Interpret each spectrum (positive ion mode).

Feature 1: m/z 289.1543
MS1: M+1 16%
strong (>30%): 130.0650 [C9H8N+] 158.0600 [C10H8NO+] 243.1492 [C15H19N2O+]
medium (5-30%): 54.0339 [C3H4N+] 69.0699 [C5H9+] 70.0650 [C4H8N+] 81.0698 [C6H9+] 86.0965 [C5H12N+] 96.0810 [C6H10N+] 98.0965 [C6H12N+] 112.1123 [C7H14N+] 132.0442 [C8H6NO+] 132.0809 [C9H10N+] 144.1021 [C7H14NO2+] 146.0600 [C9H8NO+] 146.0967 [C10H12N+] 156.1018 [C8H14NO2+] 160.0755 [C10H10NO+] 175.0869 [C10H11N2O+] 187.0863 [C11H11N2O+] 289.1553 [C16H21N2O3+ precursor]
weak (<5%): 56.0496 [C3H6N+] 84.0443 110.0970 [C7H12N+] 157.0759 176.0708 [C10H10NO2+] 192.1014 [C11H14NO2+] 204.0669
-> C16H21N2O3+; most likely C16H20N2O3 as [M+H]+. No structure assigned. RT 2.2 min. Energy setting: 50.
Possible structures for C16H20N2O3 [M+H]+ (probability): CC(C)CC1NC(C(=O)O)CC12C(=O)Nc1ccccc12 (in silico) 11%; something else 89%

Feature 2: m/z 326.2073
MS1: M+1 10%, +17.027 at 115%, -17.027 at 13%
strong (>30%): 70.0650 [C4H8N+]
medium (5-30%): 86.0963 [C5H12N+] 116.0703 [C5H10NO2+] 183.1494 [C10H19N2O+] 229.1547 [C11H21N2O3+]
weak (<5%): 72.0808 98.0602
-> C16H28N3O4+; most likely C16H27N3O4 as [M+H]+. No structure assigned. RT 2.2 min. Energy setting: 50.
Possible structures for C16H27N3O4 [M+H]+ (probability): Pro-Ile-Pro, CCC(C)C(NC(=O)C1CCCN1)C(=O)N1CCCC1C(=O)O 16%; Ile-Pro-Pro, CCC(C)C(N)C(=O)N1CCCC1C(=O)N1CCCC1C(=O)O 8%; Pro-Leu-Pro, CC(C)CC(NC(=O)C1CCCN1)C(=O)N1CCCC1C(=O)O 7%; something else 69%

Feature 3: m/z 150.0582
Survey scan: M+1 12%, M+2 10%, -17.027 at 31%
strong (>30%): 56.0494 [C3H6N+] 61.0106 [C2H5S+]
medium (5-30%): 82.0312 87.0263 102.0553 [C4H8NO2+] 104.0531 [C4H10NS+] 133.0319 [C5H9O2S+] 133.0520
-> [M+H]+, C5H11NO2S, O=C(O)C(N)CCSC, Methionine [level 2]. RT 2.2 min. Energy setting: 50.

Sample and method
Acquired on: Thermo Orbitrap Exploris 240
Run type: pooled QC
Run details: material: Bacterial cells
Project: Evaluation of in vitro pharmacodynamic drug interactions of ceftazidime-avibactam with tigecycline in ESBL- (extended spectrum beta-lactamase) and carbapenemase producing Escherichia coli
